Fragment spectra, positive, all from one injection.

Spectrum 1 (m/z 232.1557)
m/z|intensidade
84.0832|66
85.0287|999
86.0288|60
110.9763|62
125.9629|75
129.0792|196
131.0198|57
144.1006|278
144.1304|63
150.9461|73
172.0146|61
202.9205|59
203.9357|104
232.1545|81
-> Ion formula C11H22NO4+; adduct and structure open. (p = 0.98). Retention 0.9 min.
Annotated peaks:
  85.0287 = C4H5O2+
  144.1006 = C7H14NO2+ (C4H8O2 lost)
  232.1545 = precursor

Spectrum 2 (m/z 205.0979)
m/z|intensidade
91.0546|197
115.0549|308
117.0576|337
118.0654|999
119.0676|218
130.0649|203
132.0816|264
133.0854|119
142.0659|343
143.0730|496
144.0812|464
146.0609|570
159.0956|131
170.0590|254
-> C11H12N2O2, [M+H]+: Tryptophan or an isomer (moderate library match). NC(Cc1c[nH]c2ccccc12)C(=O)O. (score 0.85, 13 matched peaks). Retention 1.3 min.
Annotated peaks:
  91.0546 = C7H7+
  115.0549 = C9H7+ (C2H6N2O2 lost)
  118.0654 = C8H8N+ (C3H5NO2 lost)
  130.0649 = C9H8N+ (C2H5NO2 lost)
  132.0816 = C9H10N+ (C2H3NO2 lost)
  142.0659 = C10H8N+ (CH5NO2 lost)
  144.0812 = C10H10N+ (CH3NO2 lost)
  146.0609 = C9H8NO+ (C2H5NO lost)
  170.0590 = C11H8NO+ (H2O + NH3 lost)

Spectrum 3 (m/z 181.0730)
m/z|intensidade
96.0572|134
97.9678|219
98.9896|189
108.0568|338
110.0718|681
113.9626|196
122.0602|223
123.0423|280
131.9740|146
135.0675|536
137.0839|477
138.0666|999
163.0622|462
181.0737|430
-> [M+H]+ of C7H8N4O2. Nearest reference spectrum Theobromine, c12c(=O)[nH]c(=O)n(C)c1ncn2C; the fit is partial, so an isomer is as likely. Belongs to Organoheterocyclic compounds > Imidazopyrimidines. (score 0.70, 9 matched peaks). Retention 0.9 min.
Annotated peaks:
  108.0568 = C5H6N3+ (C2H3NO2 lost)
  110.0718 = C5H8N3+ (C2HNO2 lost)
  135.0675 = C6H7N4+ (CH2O2 lost)
  137.0839 = C6H9N4+ (CO2 lost)
  138.0666 = C6H8N3O+ (HNCO lost)
  163.0622 = C7H7N4O+ (H2O lost)
  181.0737 = precursor

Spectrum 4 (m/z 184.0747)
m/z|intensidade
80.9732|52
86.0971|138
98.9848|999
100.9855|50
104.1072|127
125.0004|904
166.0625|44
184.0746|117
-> C5H14NO4P, [M+H]+: Phosphocholine or an isomer (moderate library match). C[N+](C)(C)CCOP(=O)([O-])O. (Organic nitrogen compounds / Organonitrogen compounds). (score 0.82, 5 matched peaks). Retention 0.3 min.
Annotated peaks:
  80.9732 = H2O3P+
  86.0971 = C5H12N+ (H3PO4 lost)
  98.9848 = H4O4P+ (C5H11N lost)
  104.1072 = C5H14NO+ (HPO3 lost)
  125.0004 = C2H6O4P+ (C3H9N lost)
  166.0625 = C5H13NO3P+ (H2O lost)
  184.0746 = precursor

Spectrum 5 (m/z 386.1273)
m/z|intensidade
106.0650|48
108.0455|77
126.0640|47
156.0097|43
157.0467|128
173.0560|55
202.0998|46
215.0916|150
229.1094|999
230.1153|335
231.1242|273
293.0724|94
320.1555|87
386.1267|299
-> C18H20N5O3S+; most likely C18H19N5O3S as [M+H]+. No structure assigned. Likely class: Benzene and substituted derivatives. (p = 0.94). Retention 5.7 min.
Annotated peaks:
  106.0650 = C7H8N+
  108.0455 = C6H6NO+
  229.1094 = C12H13N4O+
  231.1242 = C12H15N4O+
  386.1267 = precursor
Possible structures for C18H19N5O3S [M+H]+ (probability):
  Nc1ccc(S(=O)(=O)Nc2nc3ccccc3nc2N2CCOCC2)cc1 (11%)
  none of these (89%)

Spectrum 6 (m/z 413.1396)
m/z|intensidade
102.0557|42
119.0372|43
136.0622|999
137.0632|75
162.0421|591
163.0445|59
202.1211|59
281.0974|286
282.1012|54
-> Formula C15H20N6O8, ion [M+H]+. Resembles N6-Threonylcarbamoyladenosine (CC(O)C(NC(=O)Nc1ncnc2c1ncn2C1OC(CO)C(O)C1O)C(=O)O) but not peak for peak; possibly an isomer. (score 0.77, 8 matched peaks). Retention 2.6 min.
Annotated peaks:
  102.0557 = C4H8NO2+
  162.0421 = C6H4N5O+

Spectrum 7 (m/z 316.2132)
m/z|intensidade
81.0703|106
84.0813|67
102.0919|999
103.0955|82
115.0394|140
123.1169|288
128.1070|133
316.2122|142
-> C16H30NO5+; most likely C16H29NO5 as [M+H]+. No structure assigned. Likely class: Fatty Acyls. (p = 0.91). Retention 2.6 min.
Annotated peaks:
  81.0703 = C6H9+
  84.0813 = C5H10N+
  102.0919 = C5H12NO+
  115.0394 = C5H7O3+
  123.1169 = C9H15+
  128.1070 = C7H14NO+
  316.2122 = precursor
Possible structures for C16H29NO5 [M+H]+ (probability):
  COC(=O)CCC(=O)OCCN1C(C)(C)CC(O)CC1(C)C (11%)
  CC1(C)CC(OC(=O)CCCC(=O)O)CC(C)(C)N1CCO (in silico) (3%)
  COC(=O)CCC(=O)OC1CC(C)(C)N(CCO)C(C)(C)C1 (in silico) (3%)
  none of these (83%)

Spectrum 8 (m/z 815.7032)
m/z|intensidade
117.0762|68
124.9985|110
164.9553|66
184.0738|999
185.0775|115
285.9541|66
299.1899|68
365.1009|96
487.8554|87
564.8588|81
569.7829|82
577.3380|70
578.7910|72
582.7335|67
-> sphingomyelin; SM 42:1;O2; C47H95N2O6P; [M+H]+. Retention 7.6 min.
Annotated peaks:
  184.0738 = C5H15NO4P+

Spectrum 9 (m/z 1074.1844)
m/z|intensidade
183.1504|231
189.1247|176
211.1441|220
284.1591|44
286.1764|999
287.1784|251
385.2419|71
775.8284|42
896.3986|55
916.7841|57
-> Unknown. Retention 3.8 min.

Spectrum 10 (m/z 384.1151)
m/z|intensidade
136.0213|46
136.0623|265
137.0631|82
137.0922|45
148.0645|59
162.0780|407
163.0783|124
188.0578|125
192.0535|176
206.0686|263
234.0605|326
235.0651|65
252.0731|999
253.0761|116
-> [M+H]+ of C14H17N5O8. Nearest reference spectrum S-N6-succinyladenosine, O=C(O)CC(Nc1ncnc2c1ncn2C1OC(CO)C(O)C1O)C(=O)O; the fit is partial, so an isomer is as likely. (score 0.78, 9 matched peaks). Retention 1.0 min.
Annotated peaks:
  188.0578 = C8H6N5O+
  206.0686 = C8H8N5O2+
  252.0731 = C9H10N5O4+

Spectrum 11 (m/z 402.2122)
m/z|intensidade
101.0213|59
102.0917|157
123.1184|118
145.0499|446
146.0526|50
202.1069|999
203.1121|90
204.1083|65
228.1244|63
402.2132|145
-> C19H32NO8+; most likely C19H31NO8 as [M+H]+. No structure assigned. Likely class: Carboxylic acids and derivatives. (p = 0.93). Retention 2.6 min.
Annotated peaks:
  102.0917 = C5H12NO+
  123.1184 = C9H15+
  145.0499 = C6H9O4+
  202.1069 = C9H16NO4+
  228.1244 = C11H18NO4+
  402.2132 = precursor
Possible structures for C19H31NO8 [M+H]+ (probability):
  CC1(C)CC(OC(=O)CCC(=O)O)CC(C)(C)N1CCOC(=O)CCC(=O)O (in silico) (22%)
  none of these (78%)

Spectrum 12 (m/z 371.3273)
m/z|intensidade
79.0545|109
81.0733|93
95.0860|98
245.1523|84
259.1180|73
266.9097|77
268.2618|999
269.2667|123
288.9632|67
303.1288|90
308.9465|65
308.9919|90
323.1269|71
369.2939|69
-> Ion formula C21H43N2O3+; adduct and structure open. (p = 0.97). Retention 6.0 min.
Annotated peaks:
  79.0545 = C6H7+
  95.0860 = C7H11+
  268.2618 = C17H34NO+

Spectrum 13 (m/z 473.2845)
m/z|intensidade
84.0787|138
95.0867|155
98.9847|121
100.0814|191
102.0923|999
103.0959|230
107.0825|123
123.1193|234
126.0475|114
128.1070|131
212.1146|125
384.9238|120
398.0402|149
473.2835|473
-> Unassigned. Retention 4.0 min.

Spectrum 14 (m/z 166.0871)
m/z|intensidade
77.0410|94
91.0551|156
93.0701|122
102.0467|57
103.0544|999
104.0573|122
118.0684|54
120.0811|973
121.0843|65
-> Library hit: Phenylalanine; C9H11NO2; [M+H]+; NC(Cc1ccccc1)C(=O)O. Compound class: Organic acids and derivatives / Carboxylic acids and derivatives. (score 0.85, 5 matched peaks). Retention 0.7 min.
Annotated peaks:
  91.0551 = C7H7+ benzyl/tropylium
  93.0701 = C7H9+ (C2H3NO2 lost)
  103.0544 = C8H7+ (CH5NO2 lost)
  120.0811 = C8H10N+ phenylalanine immonium

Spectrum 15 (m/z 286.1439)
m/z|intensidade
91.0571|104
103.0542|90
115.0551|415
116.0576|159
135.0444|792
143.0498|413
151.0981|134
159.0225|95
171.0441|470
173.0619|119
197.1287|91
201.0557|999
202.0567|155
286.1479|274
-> [M+H]+ of C17H19NO3. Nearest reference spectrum Piperine, O=C(C=CC=Cc1ccc2c(c1)OCO2)N1CCCCC1; the fit is partial, so an isomer is as likely. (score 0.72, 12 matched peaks). Retention 5.8 min.
Annotated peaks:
  103.0542 = C8H7+
  115.0551 = C9H7+
  135.0444 = C8H7O2+
  143.0498 = C10H7O+
  171.0441 = C11H7O2+
  173.0619 = C11H9O2+
  201.0557 = C12H9O3+ (C5H11N lost)

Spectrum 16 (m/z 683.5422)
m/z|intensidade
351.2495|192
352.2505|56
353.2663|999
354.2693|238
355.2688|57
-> Ion formula C38H76NaO8+; adduct and structure open. (p = 0.92). Retention 8.1 min.
Annotated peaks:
  351.2495 = C19H36NaO4+

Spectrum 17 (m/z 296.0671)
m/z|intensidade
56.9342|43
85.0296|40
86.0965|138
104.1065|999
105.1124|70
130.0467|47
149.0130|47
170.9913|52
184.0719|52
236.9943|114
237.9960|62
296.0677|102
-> C8H20NO6P, seen as [M+K]+; assigned to Glycero-3-phosphocholine, C[N+](C)(C)CCOP(=O)([O-])OCC(O)CO. Likely class: Glycerophospholipids. (p = 0.92). Retention 0.3 min.
Annotated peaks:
  85.0296 = C4H5O2+
  86.0965 = C5H12N+
  104.1065 = C5H14NO+ choline
  184.0719 = C5H15NO4P+ phosphocholine head group
  236.9943 = C5H11KO6P+ (C3H9N lost)
  296.0677 = precursor
Possible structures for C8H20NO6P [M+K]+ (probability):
  Glycero-3-phosphocholine, C[N+](C)(C)CCOP(=O)([O-])OCC(O)CO (92%)
  none of these (8%)

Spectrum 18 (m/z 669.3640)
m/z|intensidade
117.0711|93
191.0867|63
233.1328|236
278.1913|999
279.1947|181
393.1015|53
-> Ion formula C42H50N2NaO4+; adduct and structure open. (p = 0.91). Retention 4.8 min.
Annotated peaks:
  117.0711 = C9H9+
  191.0867 = C15H11+
Possible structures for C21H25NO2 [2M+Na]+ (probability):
  CN(C)CCCC1(OC=O)c2ccccc2CCc2ccccc21 (in silico) (15%)
  none of these (85%)

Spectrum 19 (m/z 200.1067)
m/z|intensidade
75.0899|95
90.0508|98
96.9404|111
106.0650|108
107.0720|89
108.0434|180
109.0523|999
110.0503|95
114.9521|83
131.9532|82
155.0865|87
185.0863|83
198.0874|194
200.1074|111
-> C13H14NO+; most likely C13H13NO as [M+H]+. No structure assigned. (p = 0.94). Retention 5.4 min.
Annotated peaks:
  106.0650 = C7H8N+ (C6H6O lost)
  108.0434 = C6H6NO+ (C7H8 lost)
  155.0865 = C12H11+ (CH3NO lost)
  200.1074 = precursor
Possible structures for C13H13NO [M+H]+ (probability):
  p-(p-Toluidino)phenol, Cc1ccc(Nc2ccc(O)cc2)cc1 (15%)
  none of these (85%)

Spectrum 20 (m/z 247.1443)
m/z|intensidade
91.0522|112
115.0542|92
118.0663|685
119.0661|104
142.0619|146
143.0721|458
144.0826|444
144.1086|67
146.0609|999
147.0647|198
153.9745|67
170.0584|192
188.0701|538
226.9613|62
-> Ion formula C14H19N2O2+; adduct and structure open. Likely class: Carboxylic acids and derivatives. (p = 1.00). Retention 1.9 min.
Annotated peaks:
  115.0542 = C9H7+
  118.0663 = C8H8N+
  144.0826 = C10H10N+
  146.0609 = C9H8NO+
  188.0701 = C11H10NO2+ (C3H9N lost)

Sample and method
Sample origin: Homo sapiens
MS platform: maXis
Study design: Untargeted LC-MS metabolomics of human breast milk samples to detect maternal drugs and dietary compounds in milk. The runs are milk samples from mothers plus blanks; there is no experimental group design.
Method: RPLC positive mode, maXis impact HD
Material: breast milk
Data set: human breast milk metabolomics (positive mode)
